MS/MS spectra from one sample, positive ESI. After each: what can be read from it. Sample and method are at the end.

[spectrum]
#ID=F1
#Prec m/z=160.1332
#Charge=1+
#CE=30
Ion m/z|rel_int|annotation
55.0550|0.03|C4H7+
60.0815|0.15|C3H10N+
83.0497|0.03|C5H7O+ (C3H11NO lost)
101.0602|0.24|C5H9O2+ (C3H9N lost)
160.1333|1.00|C8H18NO2+ (precursor)
Annotation: The ion is C8H18NO2+. Retention time: 857 s.

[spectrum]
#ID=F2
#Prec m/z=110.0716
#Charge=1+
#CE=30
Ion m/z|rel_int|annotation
56.0502|0.05|C3H6N+ (C2H2N2 lost)
81.0452|0.04|C4H5N2+ (CH3N lost)
82.0531|0.02|
82.0657|0.02|
83.0610|0.55|C4H7N2+ (HCN lost)
93.0452|0.39|C5H5N2+ (NH3 lost)
110.0717|1.00|C5H8N3+ (precursor)
Annotation: The ion is C5H8N3+. May be an in-source fragment. Retention time: 846 s.

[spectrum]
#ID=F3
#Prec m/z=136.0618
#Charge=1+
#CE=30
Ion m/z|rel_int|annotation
94.0405|0.01|C4H4N3+ (CH2N2 lost)
119.0355|0.03|C5H3N4+ (NH3 lost)
136.0620|1.00|C5H6N5+ (precursor)
Annotation: The ion is C5H6N5+. Retention time: 853 s.

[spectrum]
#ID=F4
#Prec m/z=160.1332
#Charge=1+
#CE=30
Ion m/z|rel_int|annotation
55.0550|0.03|C4H7+
60.0816|0.15|C3H10N+
83.0498|0.03|C5H7O+ (C3H11NO lost)
101.0603|0.24|C5H9O2+ (C3H9N lost)
160.1335|1.00|C8H18NO2+ (precursor)
Annotation: The ion is C8H18NO2+. Retention time: 850 s.

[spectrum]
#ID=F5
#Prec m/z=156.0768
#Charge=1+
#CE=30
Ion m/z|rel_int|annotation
95.0609|0.06|C5H7N2+ (CH3NO2 lost)
110.0717|1.00|C5H8N3+ histidine immonium
156.0769|0.30|C6H10N3O2+ (precursor)
Annotation: [M+H]+ of C6H9N3O2: histidine, NC(Cc1c[nH]cn1)C(=O)O. Class: Carboxylic acids and derivatives. Retention time: 852 s.
Ranked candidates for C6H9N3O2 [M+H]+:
  histidine, NC(Cc1c[nH]cn1)C(=O)O, p=0.91
  not listed, p=0.09

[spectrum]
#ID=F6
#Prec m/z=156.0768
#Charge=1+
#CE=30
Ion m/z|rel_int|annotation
95.0609|0.06|C5H7N2+ (CH3NO2 lost)
110.0718|1.00|C5H8N3+ histidine immonium
156.0769|0.30|C6H10N3O2+ (precursor)
Annotation: [M+H]+ of C6H9N3O2: histidine, NC(Cc1c[nH]cn1)C(=O)O. Class: Carboxylic acids and derivatives. Retention time: 859 s.
Ranked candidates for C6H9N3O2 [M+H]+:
  histidine, NC(Cc1c[nH]cn1)C(=O)O, p=0.91
  not listed, p=0.09

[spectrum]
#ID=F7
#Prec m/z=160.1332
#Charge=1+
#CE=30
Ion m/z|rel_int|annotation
55.0549|0.02|C4H7+
60.0815|0.13|C3H10N+
83.0497|0.02|C5H7O+ (C3H11NO lost)
101.0602|0.23|C5H9O2+ (C3H9N lost)
160.1333|1.00|C8H18NO2+ (precursor)
Annotation: The ion is C8H18NO2+. Retention time: 846 s.

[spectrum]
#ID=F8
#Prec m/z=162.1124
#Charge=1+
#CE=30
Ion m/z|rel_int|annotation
60.0815|0.09|C3H10N+
85.0290|0.02|C4H5O2+ (C3H11NO lost)
98.0605|0.02|C5H8NO+ (C2H8O2 lost)
102.0918|0.03|C5H12NO+ (C2H4O2 lost)
103.0394|0.13|C4H7O3+ (C3H9N lost)
116.0710|0.02|C5H10NO2+ (C2H6O lost)
138.9926|0.01|
144.0655|0.02|
162.1125|1.00|C7H16NO3+ (precursor)
Annotation: The ion is C7H16NO3+. Retention time: 846 s.

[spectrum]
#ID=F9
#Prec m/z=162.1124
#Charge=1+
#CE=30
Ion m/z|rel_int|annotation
60.0815|0.11|C3H10N+
85.0290|0.02|C4H5O2+ (C3H11NO lost)
98.0606|0.03|C5H8NO+ (C2H8O2 lost)
102.0918|0.03|C5H12NO+ (C2H4O2 lost)
103.0395|0.14|C4H7O3+ (C3H9N lost)
116.0709|0.02|C5H10NO2+ (C2H6O lost)
138.9926|0.01|
144.0658|0.02|
162.1126|1.00|C7H16NO3+ (precursor)
Annotation: The ion is C7H16NO3+. Retention time: 850 s.

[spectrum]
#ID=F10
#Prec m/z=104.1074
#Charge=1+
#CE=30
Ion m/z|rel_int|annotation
58.0659|0.07|C3H8N+ dimethyliminium
59.0737|0.01|
60.0815|0.29|C3H10N+ protonated trimethylamine
104.1075|1.00|C5H14NO+ (precursor)
Annotation: [M]+ of C5H14NO: Choline, C[N+](C)(C)CCO. Class: Organonitrogen compounds. Retention time: 852 s.
Ranked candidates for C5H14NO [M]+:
  Choline, C[N+](C)(C)CCO, p=0.93
  not listed, p=0.07

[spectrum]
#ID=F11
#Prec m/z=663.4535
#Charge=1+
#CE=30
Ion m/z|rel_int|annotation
383.1408|0.06|C22H24O4P+
439.2034|0.38|C26H32O4P+
495.2663|1.00|C30H40O4P+
551.3287|0.15|C34H48O4P+
Annotation: [M+H]+ of Tris(2,4-di-tert-butylphenyl)phosphate (C42H63O4P); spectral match. CC(C)(C)c1ccc(OP(=O)(Oc2ccc(C(C)(C)C)cc2C(C)(C)C)Oc2ccc(C(C)(C)C)cc2C(C)(C)C)c(C(C)(C)C)c1. Class: Organic acids and derivatives > Organic phosphoric acids and derivatives. Retention time: 845 s.

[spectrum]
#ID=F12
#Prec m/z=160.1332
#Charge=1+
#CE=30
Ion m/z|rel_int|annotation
55.0550|0.02|C4H7+
60.0815|0.14|C3H10N+
83.0498|0.03|C5H7O+ (C3H11NO lost)
101.0602|0.23|C5H9O2+ (C3H9N lost)
160.1334|1.00|C8H18NO2+ (precursor)
Annotation: The ion is C8H18NO2+. Retention time: 854 s.

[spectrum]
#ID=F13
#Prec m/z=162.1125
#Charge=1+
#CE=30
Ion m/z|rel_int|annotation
60.0815|0.09|C3H10N+
85.0289|0.01|C4H5O2+ (C3H11NO lost)
98.0605|0.03|C5H8NO+ (C2H8O2 lost)
102.0918|0.03|C5H12NO+ (C2H4O2 lost)
103.0395|0.13|C4H7O3+ (C3H9N lost)
116.0708|0.01|C5H10NO2+ (C2H6O lost)
138.9928|0.01|
144.0655|0.02|
162.1126|1.00|C7H16NO3+ (precursor)
Annotation: The ion is C7H16NO3+. Retention time: 859 s.

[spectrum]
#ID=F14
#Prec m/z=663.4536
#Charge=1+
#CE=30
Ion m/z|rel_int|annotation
383.1405|0.06|C22H24O4P+
439.2032|0.37|C26H32O4P+
495.2660|1.00|C30H40O4P+
551.3284|0.15|C34H48O4P+
Annotation: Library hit: Tris(2,4-di-tert-butylphenyl)phosphate; C42H63O4P; [M+H]+; CC(C)(C)c1ccc(OP(=O)(Oc2ccc(C(C)(C)C)cc2C(C)(C)C)Oc2ccc(C(C)(C)C)cc2C(C)(C)C)c(C(C)(C)C)c1. Regioisomers cannot be ruled out by MS2. Belongs to Organic acids and derivatives / Organic phosphoric acids and derivatives. Retention time: 857 s.

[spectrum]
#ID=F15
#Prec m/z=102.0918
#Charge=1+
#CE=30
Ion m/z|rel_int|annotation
58.0659|0.26|C3H8N+ (C2H4O lost)
59.0737|0.41|
102.0919|1.00|C5H12NO+ (precursor)
Annotation: The ion is C5H12NO+. Class: Organonitrogen compounds. May be an in-source fragment. Retention time: 859 s.

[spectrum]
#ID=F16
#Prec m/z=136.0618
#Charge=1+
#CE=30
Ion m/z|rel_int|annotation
94.0405|0.01|C4H4N3+ (CH2N2 lost)
119.0354|0.03|C5H3N4+ (NH3 lost)
136.0619|1.00|C5H6N5+ (precursor)
Annotation: The ion is C5H6N5+. Retention time: 845 s.

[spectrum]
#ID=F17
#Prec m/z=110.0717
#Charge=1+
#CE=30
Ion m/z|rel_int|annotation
56.0502|0.06|C3H6N+ (C2H2N2 lost)
81.0453|0.03|C4H5N2+ (CH3N lost)
82.0532|0.02|
83.0610|0.50|C4H7N2+ (HCN lost)
93.0452|0.37|C5H5N2+ (NH3 lost)
110.0716|1.00|C5H8N3+ (precursor)
Annotation: The ion is C5H8N3+. May be an in-source fragment. Retention time: 850 s.

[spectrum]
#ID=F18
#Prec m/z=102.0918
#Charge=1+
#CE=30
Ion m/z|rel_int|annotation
58.0659|0.22|C3H8N+ (C2H4O lost)
59.0737|0.35|
102.0919|1.00|C5H12NO+ (precursor)
Annotation: The ion is C5H12NO+. Class: Organonitrogen compounds. May be an in-source fragment. Retention time: 855 s.

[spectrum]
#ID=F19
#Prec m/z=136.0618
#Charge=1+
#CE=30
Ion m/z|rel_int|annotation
94.0405|0.01|C4H4N3+ (CH2N2 lost)
119.0355|0.03|C5H3N4+ (NH3 lost)
136.0619|1.00|C5H6N5+ (precursor)
Annotation: The ion is C5H6N5+. Retention time: 856 s.

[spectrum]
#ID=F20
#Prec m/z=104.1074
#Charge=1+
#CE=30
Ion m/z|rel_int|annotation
58.0658|0.07|C3H8N+ dimethyliminium
60.0815|0.27|C3H10N+ protonated trimethylamine
104.1075|1.00|C5H14NO+ (precursor)
Annotation: [M]+ of C5H14NO: Choline, C[N+](C)(C)CCO. Class: Organonitrogen compounds. Retention time: 849 s.
Ranked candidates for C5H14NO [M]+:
  Choline, C[N+](C)(C)CCO, p=0.93
  not listed, p=0.07

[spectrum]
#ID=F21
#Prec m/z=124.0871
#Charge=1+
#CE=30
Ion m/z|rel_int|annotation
80.0500|0.01|C5H6N+ (CH4N2 lost)
81.0534|0.02|
83.0610|0.11|C4H7N2+ (C2H3N lost)
85.9380|0.01|
96.0448|0.01|
96.0813|0.01|
107.0608|0.02|C6H7N2+ (NH3 lost)
110.9690|0.01|
124.0872|1.00|C6H10N3+ (precursor)
Annotation: The ion is C6H10N3+. Class: Diazines. Retention time: 849 s.

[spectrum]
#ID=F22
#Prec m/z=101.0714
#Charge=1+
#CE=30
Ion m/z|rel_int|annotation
56.0502|0.06|C3H6N+ (CH3NO lost)
57.0536|0.01|
58.0659|0.01|C3H8N+ (HNCO lost)
59.0611|0.02|C2H7N2+ (C2H2O lost)
72.0450|0.01|
74.0607|0.01|C3H8NO+ (HCN lost)
83.0609|0.14|C4H7N2+ (H2O lost)
84.0450|0.20|C4H6NO+ (NH3 lost)
84.0643|0.12|
101.0714|1.00|C4H9N2O+ (precursor)
Annotation: The ion is C4H9N2O+. Retention time: 849 s.

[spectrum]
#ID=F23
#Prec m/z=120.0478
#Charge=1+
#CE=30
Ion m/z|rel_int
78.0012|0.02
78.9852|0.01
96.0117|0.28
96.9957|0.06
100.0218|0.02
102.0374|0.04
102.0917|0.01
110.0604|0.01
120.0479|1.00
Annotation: No confident match or formula. Retention time: 846 s.

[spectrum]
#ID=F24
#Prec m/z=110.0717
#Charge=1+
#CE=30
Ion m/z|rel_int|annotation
56.0502|0.08|C3H6N+ (C2H2N2 lost)
81.0452|0.04|C4H5N2+ (CH3N lost)
82.0531|0.02|
82.0657|0.02|
83.0610|0.49|C4H7N2+ (HCN lost)
93.0452|0.40|C5H5N2+ (NH3 lost)
110.0716|1.00|C5H8N3+ (precursor)
Annotation: The ion is C5H8N3+. May be an in-source fragment. Retention time: 855 s.

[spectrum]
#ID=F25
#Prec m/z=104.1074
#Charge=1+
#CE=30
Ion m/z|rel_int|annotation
58.0659|0.07|C3H8N+ dimethyliminium
59.0737|0.01|
60.0815|0.26|C3H10N+ protonated trimethylamine
104.1075|1.00|C5H14NO+ (precursor)
Annotation: [M]+ of C5H14NO: Choline, C[N+](C)(C)CCO. Class: Organonitrogen compounds. Retention time: 845 s.
Ranked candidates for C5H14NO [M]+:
  Choline, C[N+](C)(C)CCO, p=0.93
  not listed, p=0.07

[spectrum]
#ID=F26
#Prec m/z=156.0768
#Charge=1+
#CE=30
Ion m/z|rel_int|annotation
95.0609|0.06|C5H7N2+ (CH3NO2 lost)
110.0717|1.00|C5H8N3+ histidine immonium
156.0769|0.31|C6H10N3O2+ (precursor)
Annotation: [M+H]+ of C6H9N3O2: histidine, NC(Cc1c[nH]cn1)C(=O)O. Class: Carboxylic acids and derivatives. Retention time: 848 s.
Ranked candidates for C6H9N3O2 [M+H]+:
  histidine, NC(Cc1c[nH]cn1)C(=O)O, p=0.91
  not listed, p=0.09

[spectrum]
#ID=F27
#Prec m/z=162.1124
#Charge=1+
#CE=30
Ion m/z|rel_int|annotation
60.0815|0.11|C3H10N+
85.0290|0.02|C4H5O2+ (C3H11NO lost)
98.0605|0.03|C5H8NO+ (C2H8O2 lost)
102.0918|0.03|C5H12NO+ (C2H4O2 lost)
103.0394|0.13|C4H7O3+ (C3H9N lost)
116.0709|0.02|C5H10NO2+ (C2H6O lost)
138.9928|0.01|
144.0656|0.02|
162.1126|1.00|C7H16NO3+ (precursor)
Annotation: The ion is C7H16NO3+. Retention time: 853 s.

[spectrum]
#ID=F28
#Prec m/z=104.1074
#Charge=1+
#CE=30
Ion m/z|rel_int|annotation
58.0659|0.07|C3H8N+ dimethyliminium
59.0737|0.01|
60.0815|0.27|C3H10N+ protonated trimethylamine
104.1075|1.00|C5H14NO+ (precursor)
Annotation: [M]+ of C5H14NO: Choline, C[N+](C)(C)CCO. Class: Organonitrogen compounds. Retention time: 856 s.
Ranked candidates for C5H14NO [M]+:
  Choline, C[N+](C)(C)CCO, p=0.93
  not listed, p=0.07

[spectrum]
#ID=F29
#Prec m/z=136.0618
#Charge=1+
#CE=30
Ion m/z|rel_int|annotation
94.0404|0.01|C4H4N3+ (CH2N2 lost)
119.0355|0.03|C5H3N4+ (NH3 lost)
136.0619|1.00|C5H6N5+ (precursor)
Annotation: The ion is C5H6N5+. Retention time: 849 s.

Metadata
Organism or sample type: Mus musculus
Instrument: Thermo Q Exactive HF-X Orbitrap
This injection: treatment: fasting 18 h; genotype: hepatic Pptc7 knockout; method: HILIC positive mode; material: Liver; extract: acetonitrile/methanol/water 4/4/2
Dataset: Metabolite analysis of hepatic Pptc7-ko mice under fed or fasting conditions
